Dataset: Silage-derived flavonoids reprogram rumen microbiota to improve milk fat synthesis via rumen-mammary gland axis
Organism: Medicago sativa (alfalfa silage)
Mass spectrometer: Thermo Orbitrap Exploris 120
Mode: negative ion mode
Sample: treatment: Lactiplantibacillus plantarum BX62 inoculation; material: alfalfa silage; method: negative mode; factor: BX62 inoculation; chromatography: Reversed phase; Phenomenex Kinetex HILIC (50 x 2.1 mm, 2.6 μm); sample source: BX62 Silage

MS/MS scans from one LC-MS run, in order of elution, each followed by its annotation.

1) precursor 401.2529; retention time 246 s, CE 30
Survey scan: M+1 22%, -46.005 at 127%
57.0344/1
59.0136/53 [C2H3O2-]
71.0135/2
87.0084/4 [C3H3O3-]
89.0240/35 [C3H5O3-]
90.0274/1
121.0290/19 [C7H5O2-]
122.0325/1
130.0868/8
139.1126/2
157.1227/3
171.1019/6 [C9H15O3-]
211.1330/8 [C12H19O3- (loss of C9H18O4)]
225.0533/3
229.1434/10 [C12H21O4- (loss of C9H16O3)]
293.2123/2
301.1648/1
311.2204/4
313.0707/12
314.0735/2
327.2173/2
328.2198/6
329.2318/100 [C18H33O5- (loss of C3H4O2)]
330.2354/13
341.2666/1
357.0590/3
383.2409/2
386.0780/2
401.2495/42 [precursor]
Result: Tentative composition C21H37O7-.

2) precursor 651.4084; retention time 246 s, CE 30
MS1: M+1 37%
71.0135/1 [C3H3O2-]
72.9928/1 [C2HO3-]
75.0084/12 [C2H3O3-]
83.0134/1 [C4H3O2-]
85.0291/10 [C4H5O2-]
86.0323/1
87.0084/1 [C3H3O3-]
87.0447/1 [C4H7O2-]
95.0134/1 [C5H3O2-]
99.0082/1 [C4H3O3-]
113.0239/10 [C5H5O3-]
114.0273/1
129.0187/1 [C5H5O4-]
152.0106/1
157.0136/1 [C6H5O5-]
175.0242/1 [C6H7O6-]
327.2157/1 [C18H31O5-]
343.2100/1
399.0921/1
591.3896/1 [C34H55O8- (loss of C2H4O2)]
633.3983/2 [C36H57O9- (loss of H2O)]
634.4011/2
651.4059/100 [precursor]
Result: C36H59O10-; most likely C36H60O10 as [M-H]-. No structure assigned.

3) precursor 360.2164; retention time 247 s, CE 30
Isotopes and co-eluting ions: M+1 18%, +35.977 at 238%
57.0342/1
58.0296/3 [C2H4NO-]
59.0136/9 [C2H3O2-]
71.0137/3
72.0087/1
72.9929/2
73.0292/1
75.0084/1
85.0291/9 [C4H5O2-]
89.0241/7 [C3H5O3-]
91.0550/15 [C7H7-]
95.0136/2
101.0239/1
113.0240/17 [C5H5O3-]
114.0272/2
115.0031/1
133.0135/2
143.1072/1
147.0446/13 [C9H7O2-]
164.0710/76 [C9H10NO2- (loss of C12H20O2)]
165.0744/4
171.1014/2
175.0249/2
182.1543/8 [C11H20NO- (loss of C10H10O3)]
194.1544/6 [C12H20NO- (loss of C9H10O3)]
215.1281/3
224.1648/1
235.0450/2
286.2169/6 [C19H28NO- (loss of C2H2O3)]
287.2213/18
288.2247/6
297.2047/3
298.2127/3
325.2025/2
343.0839/1
360.2168/100 [precursor]
Result: C21H30NO4-; most likely C21H31NO4 as [M-H]-. No structure assigned. Likely class: Carboxylic acids and derivatives.

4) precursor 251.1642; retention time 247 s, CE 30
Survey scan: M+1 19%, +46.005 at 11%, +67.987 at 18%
57.0343/1 [C3H5O- (loss of C12H18O2)]
59.0137/4 [C2H3O2- (loss of C13H20O)]
69.0342/1 [C4H5O- (loss of C11H18O2)]
79.9572/1
81.0342/1
83.0497/1
88.0402/1
115.0032/1
120.9595/3
132.0301/2
135.1176/1 [C10H15- (loss of C5H8O3)]
136.0402/1
177.1278/1
181.1232/1
189.1634/3 [C14H21- (loss of CH2O3)]
195.1383/10 [C12H19O2- (loss of C3H4O)]
196.1412/1
206.0828/1
207.1031/1
207.1384/4 [C13H19O2- (loss of C2H4O)]
207.1748/6 [C14H23O- (loss of CO2)]
208.0985/1
208.1781/1
215.1438/1
221.1535/5 [C14H21O2- (loss of CH2O)]
223.1694/23 [C14H23O2- (loss of CO)]
224.1729/2
233.1535/21 [C15H21O2- (loss of H2O)]
234.0756/1
234.1563/2
251.1640/100 [precursor]
Result: Ion formula C15H23O3-; adduct and structure open.

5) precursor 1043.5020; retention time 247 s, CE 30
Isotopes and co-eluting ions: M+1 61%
111.0597/5
113.0239/4
143.0346/1
157.0134/1
205.0708/2
247.0807/2
473.3615/1
631.3813/2
895.5014/2
939.4919/2
957.5017/3
999.5111/100 [C50H79O20- (loss of CO2)]
1000.5146/27
1043.5052/1 [precursor]
Result: C51H79O22-; most likely C51H80O22 as [M-H]-. No structure assigned. Likely class: Prenol lipids.

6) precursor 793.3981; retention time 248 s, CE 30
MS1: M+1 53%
85.0292/2 [C4H5O2-]
89.0242/1 [C3H5O3-]
95.0135/1 [C5H3O2-]
99.0083/3 [C4H3O3-]
101.0239/1
113.0240/4 [C5H5O3-]
139.0029/1
157.0135/2 [C6H5O5-]
437.3048/1 [C29H41O3-]
467.3145/1 [C30H43O4-]
483.3093/1 [C30H43O5-]
484.2292/4 [C24H36O10-•]
485.3249/8 [C30H45O5-]
486.3282/2
567.3306/2 [C34H47O7-]
568.3305/1
599.3562/6 [C35H51O8- (loss of C6H10O7)]
600.3614/1
617.3665/1 [C35H53O9- (loss of C6H8O6)]
643.3457/14 [C36H51O10- (loss of C5H10O5)]
644.3502/3
661.3594/1
731.3978/6 [C40H59O12- (loss of CH2O3)]
732.4025/2
749.4093/1 [C40H61O13- (loss of CO2)]
793.3971/100 [precursor]
Result: C41H61O15-; most likely C41H62O15 as [M-H]-. No structure assigned.

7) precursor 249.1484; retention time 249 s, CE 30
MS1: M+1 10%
57.0343/1 [C3H5O- (loss of C12H16O2)]
59.0135/7 [C2H3O2- (loss of C13H18O)]
69.0343/20 [C4H5O- (loss of C11H16O2)]
81.0345/2 [C5H5O- (loss of C10H16O2)]
83.0499/2 [C5H7O- (loss of C10H14O2)]
88.0402/3
91.0549/1 [C7H7- (loss of C8H14O3)]
95.0137/1 [C5H3O2- (loss of C10H18O)]
95.0499/2 [C6H7O- (loss of C9H14O2)]
97.0655/2 [C6H9O- (loss of C9H12O2)]
108.0210/1
130.0418/1
132.0296/7
133.0292/4 [C8H5O2- (loss of C7H16O)]
134.0732/1
137.0238/2 [C7H5O3- (loss of C8H16)]
137.0966/2 [C9H13O- (loss of C6H8O2)]
149.1334/4 [C11H17- (loss of C4H4O3)]
151.1125/1 [C10H15O- (loss of C5H6O2)]
161.1330/2 [C12H17- (loss of C3H4O3)]
167.1068/5 [C10H15O2- (loss of C5H6O)]
179.1074/2 [C11H15O2- (loss of C4H6O)]
184.0011/1
187.1124/2 [C13H15O- (loss of C2H6O2)]
187.1483/4 [C14H19- (loss of CH2O3)]
193.1224/8 [C12H17O2- (loss of C3H4O)]
203.1430/2 [C14H19O- (loss of CH2O2)]
205.1229/10 [C13H17O2- (loss of C2H4O)]
205.1589/12 [C14H21O- (loss of CO2)]
206.1606/1
221.1537/16 [C14H21O2- (loss of CO)]
222.1571/2
231.1381/24 [C15H19O2- (loss of H2O)]
232.1413/3
234.0885/2
249.1484/100 [precursor]
Result: Ion formula C15H21O3-; adduct and structure open. Likely class: Fatty Acyls.

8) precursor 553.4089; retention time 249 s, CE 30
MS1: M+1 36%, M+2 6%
59.0136/100 [C2H3O2-]
60.0170/1
61.9881/2
73.0292/1
107.0861/2
112.9878/2
121.0291/2
125.0968/1
141.0914/1
147.1175/2
165.1275/1
201.1485/3
243.1236/1
269.0444/2
291.2314/2
327.2173/1
417.3357/14 [C27H45O3- (loss of C5H12O4)]
418.3392/2
493.3879/20 [C30H53O5- (loss of C2H4O2)]
494.3908/3
Result: Tentative composition C32H57O7-.

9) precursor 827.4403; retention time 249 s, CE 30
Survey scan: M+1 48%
87.0084/1
89.0243/2 [C3H5O3-]
91.9399/5
92.0514/1
95.0137/1
99.0085/3 [C4H3O3-]
101.0240/1 [C4H5O3-]
103.0033/2 [C3H3O4-]
113.0240/15 [C5H5O3-]
115.0033/1
117.0190/1
131.0345/2 [C5H7O4-]
133.0135/1
157.0137/1 [C6H5O5-]
175.0240/4 [C6H7O6-]
193.0342/11 [C6H9O7-]
235.0447/1
261.0593/1
289.0554/2 [C11H13O9-]
333.0457/1
351.0552/34 [C12H15O12-]
352.0591/2
651.4085/2 [C36H59O10- (loss of C6H8O6)]
652.4158/1
765.4388/2 [C41H65O13- (loss of CH2O3)]
809.4311/1
827.4389/100 [precursor]
Result: C42H67O16-; most likely C42H68O16 as [M-H]-. No structure assigned.

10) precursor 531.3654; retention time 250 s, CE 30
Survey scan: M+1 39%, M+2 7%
59.0136/22 [C2H3O2-]
59.0418/3
61.9881/2
83.0499/1
85.0292/1
89.0242/1
113.0242/1
357.2789/1
409.3094/6 [C28H41O2- (loss of C4H10O4)]
410.3124/2
423.3245/2
439.3169/1
441.2569/1
441.3355/32 [C29H45O3- (loss of C3H6O3)]
442.3387/5
457.3301/19 [C29H45O4- (loss of C3H6O2)]
458.3326/2
469.3354/3
471.3454/2
487.3417/5 [C30H47O5- (loss of C2H4O)]
489.3564/100 [C30H49O5- (loss of C2H2O)]
490.3594/19
499.3410/2
511.3409/7
512.3470/2
529.3502/4
531.3681/65 [precursor]
Result: Ion formula C32H51O6-; adduct and structure open.

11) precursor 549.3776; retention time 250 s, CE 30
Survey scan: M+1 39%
59.0136/100 [C2H3O2-]
60.0167/1
61.9881/1
71.0137/1
85.0293/2
89.0241/2
101.0241/1
113.0241/2
121.0289/3
165.0189/2
355.0444/2
457.3295/2
485.7378/2
486.2397/1
489.3567/17 [C30H49O5- (loss of C2H4O2)]
490.3617/3
506.0533/1
540.2545/4
540.7594/2
Result: Tentative composition C32H53O7-. Another ion of the same compound would help confirm this.

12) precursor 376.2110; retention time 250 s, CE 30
59.0136/5 [C2H3O2-]
75.0084/1
85.0291/1
91.0549/3 [C7H7-]
99.0085/1
103.0551/1
137.0600/1
147.0446/8 [C9H7O2-]
164.0710/47 [C9H10NO2-]
165.0740/3
167.1434/6 [C11H19O-]
168.1469/1
180.0064/1
180.0424/2
181.0493/2 [C9H9O4- (loss of C12H21NO)]
185.0712/1
195.0654/1
210.1488/1
211.1331/13 [C12H19O3- (loss of C9H11NO2)]
211.1589/1
212.1361/1
213.1492/1
221.1535/1
222.1564/1
228.1593/6 [C12H22NO3- (loss of C9H8O2)]
229.1425/2
236.1039/1
240.1604/1
269.0438/2
270.0478/1
305.1739/1
314.2108/7 [C20H28NO2- (loss of CH2O3)]
332.2224/9 [C20H30NO3- (loss of CO2)]
333.2240/1
358.2002/2
376.2113/100 [precursor]
Result: Ion formula C21H30NO5-; adduct and structure open.

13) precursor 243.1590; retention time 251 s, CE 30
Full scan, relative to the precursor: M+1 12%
59.0136/10 [C2H3O2- (loss of C11H20O2)]
87.0448/2
125.0965/2
135.0083/1
139.1129/1
152.0107/3
153.1279/24 [C10H17O- (loss of C3H6O3)]
154.1314/2
167.1434/34 [C11H19O- (loss of C2H4O3)]
168.1469/2
197.1174/60 [C11H17O3- (loss of C2H6O)]
198.1208/5
201.1488/6 [C11H21O3- (loss of C2H2O)]
211.1330/100 [C12H19O3- (loss of CH4O)]
212.1366/8
215.1278/9 [C11H19O4- (loss of C2H4)]
229.1435/10 [C12H21O4- (loss of CH2)]
230.1477/1
243.1593/24 [precursor]
Result: Ion formula C13H23O4-; adduct and structure open.

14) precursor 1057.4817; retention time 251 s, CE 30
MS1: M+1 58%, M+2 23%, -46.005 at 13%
113.0240/3
157.0137/1
205.0709/1
247.0809/1
469.3293/1
487.3403/4
569.3452/1
601.3711/6 [C35H53O8-]
619.3818/1
645.3610/12 [C36H53O10-]
646.3641/2
763.4232/4 [C41H63O13-]
781.4323/1
891.4708/2
909.4801/7 [C47H73O17- (loss of C4H4O6)]
910.4855/2
951.4907/1
953.4719/2
971.4823/3
1013.4901/100 [C50H77O21- (loss of CO2)]
1014.4937/28
Result: Ion formula C51H77O23-; adduct and structure open.

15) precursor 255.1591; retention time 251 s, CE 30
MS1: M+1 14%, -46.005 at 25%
59.0136/100 [C2H3O2- (loss of C12H20O2)]
60.0169/1
165.1279/4
167.0612/1
183.1386/1
195.1382/33 [C12H19O2- (loss of C2H4O2)]
196.1416/4
211.0499/2
211.1702/1
213.1487/12 [C12H21O3- (loss of C2H2O)]
236.1728/2
255.1606/7 [precursor]
Result: Ion formula C14H23O4-; adduct and structure open.

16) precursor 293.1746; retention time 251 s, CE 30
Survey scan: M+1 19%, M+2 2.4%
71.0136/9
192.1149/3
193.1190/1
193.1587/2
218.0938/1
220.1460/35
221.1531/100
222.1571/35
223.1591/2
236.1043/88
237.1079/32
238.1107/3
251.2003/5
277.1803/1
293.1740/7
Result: No confident match or formula.

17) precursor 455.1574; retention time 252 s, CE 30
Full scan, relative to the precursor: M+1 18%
59.0136/3 [C2H3O2-]
71.0136/1 [C3H3O2-]
89.0241/2 [C3H5O3-]
96.9597/9 [HO4S-]
99.0084/9 [C4H3O3-]
101.0241/2 [C4H5O3-]
113.0242/1 [C5H5O3-]
119.0344/2 [C4H7O4-]
130.0871/1
161.8938/1
162.8927/2
164.0710/2
195.1386/1 [C12H19O2-]
213.1489/1 [C12H21O3-]
241.0006/1 [C6H9O8S-]
256.9972/1
375.2007/17 [C18H31O8- (loss of SO3)]
376.2046/2
438.2640/1
455.1574/100 [precursor]
Result: C18H31O11S-; most likely C18H32O11S as [M-H]-. No structure assigned.

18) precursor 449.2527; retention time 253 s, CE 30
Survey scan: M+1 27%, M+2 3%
59.0136/2
93.0343/2
116.9279/2
117.0187/2
137.0238/16 [C7H5O3-]
138.0276/1
156.8945/1
161.0238/100 [C9H5O3-]
162.0272/7
174.0164/3
179.0347/2
287.2217/13 [C16H31O4- (loss of C9H6O3)]
288.2254/1
361.1997/2
431.2416/4
449.2526/65 [precursor]
Result: C25H37O7-; most likely C25H38O7 as [M-H]-. No structure assigned. Likely class: Cinnamic acids and derivatives.
